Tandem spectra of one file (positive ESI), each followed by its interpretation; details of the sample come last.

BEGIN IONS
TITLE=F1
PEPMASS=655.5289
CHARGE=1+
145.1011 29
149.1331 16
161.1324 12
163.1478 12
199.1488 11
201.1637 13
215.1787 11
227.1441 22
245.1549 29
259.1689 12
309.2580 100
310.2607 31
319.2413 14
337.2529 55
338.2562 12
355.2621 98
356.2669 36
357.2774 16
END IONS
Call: Ion C42H71O5+, likely [M+H]+ of C42H70O5; structure open. Class: Steroids and steroid derivatives. Eluted at 8.3 min.
Fragment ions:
  145.1011 C11H13+
  149.1331 C11H17+
  161.1324 C12H17+
  163.1478 C12H19+
  199.1488 C15H19+
  201.1637 C15H21+
  215.1787 C16H23+
  227.1441 C16H19O+
  245.1549 C16H21O2+
  259.1689 C17H23O2+
  309.2580 C23H33+
  319.2413 C24H31+
  337.2529 C24H33O+
Chance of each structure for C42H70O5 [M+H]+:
  12-keto lithocholic acid-oleic acid, CCCCCCCCC=CCCCCCCCC(=O)OC1CCC2(C)C(CCC3C2CC(=O)C2(C)C(C(C)CCC(=O)O)CCC32)C1 (in silico) (19%)
  something else (81%)

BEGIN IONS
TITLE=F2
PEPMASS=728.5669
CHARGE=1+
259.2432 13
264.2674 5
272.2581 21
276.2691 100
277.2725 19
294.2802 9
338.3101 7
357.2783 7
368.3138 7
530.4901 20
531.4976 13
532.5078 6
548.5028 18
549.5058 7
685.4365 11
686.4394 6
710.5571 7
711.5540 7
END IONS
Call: Lipid HexCer 35:2;O3 (C41H77NO9, [M+H]+); chains and positions are not fixed. Eluted at 8.4 min.
Fragment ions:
  259.2432 C19H31+
  272.2581 C16H34NO2+
  276.2691 C19H34N+
  294.2802 C19H36NO+
  357.2783 C24H37O2+
  531.4976 C32H67O5+
  532.5078 C35H66NO2+
  548.5028 C35H66NO3+
  710.5571 C41H76NO8+ (H2O lost)

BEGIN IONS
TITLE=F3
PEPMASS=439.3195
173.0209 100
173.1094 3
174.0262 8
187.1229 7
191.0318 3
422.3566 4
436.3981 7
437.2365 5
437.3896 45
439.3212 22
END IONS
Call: Unknown. Eluted at 8.7 min.

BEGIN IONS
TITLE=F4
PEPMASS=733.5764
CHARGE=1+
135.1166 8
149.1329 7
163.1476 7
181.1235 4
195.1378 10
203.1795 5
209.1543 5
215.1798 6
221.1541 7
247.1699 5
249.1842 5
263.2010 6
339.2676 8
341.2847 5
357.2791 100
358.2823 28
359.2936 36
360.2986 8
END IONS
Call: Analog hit: *OC1CCC2(C)C(C1)CC(O)C1C2CCC2(C)C(C(C)CCC(=O)O)CCC12 with * = one 22:6 acyl chain | [M+H]+ | delta +30.0470 | +C2H6. Likely C48H76O5, observed as [M+H]+. Treat the relationship as a lead only. Eluted at 8.6 min.
Fragment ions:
  149.1329 C11H17+
  163.1476 C12H19+
  181.1235 C11H17O2+
  195.1378 C12H19O2+
  203.1795 C15H23+
  215.1798 C16H23+
  221.1541 C14H21O2+
  247.1699 C16H23O2+
  249.1842 C16H25O2+
  339.2676 C24H35O+
  341.2847 C24H37O+
  357.2791 C24H37O2+
  359.2936 C24H39O2+

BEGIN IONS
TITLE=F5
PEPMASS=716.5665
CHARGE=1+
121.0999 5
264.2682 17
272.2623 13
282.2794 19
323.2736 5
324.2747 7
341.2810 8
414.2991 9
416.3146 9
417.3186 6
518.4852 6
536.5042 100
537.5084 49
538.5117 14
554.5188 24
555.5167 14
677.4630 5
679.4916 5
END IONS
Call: Ion C40H78NO9+, likely [M+H]+ of C40H77NO9; structure open. Class: Sphingolipids. Eluted at 8.4 min.
Fragment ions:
  264.2682 C18H34N+
  282.2794 C18H36NO+
  323.2736 C24H35+
  536.5042 C34H66NO3+
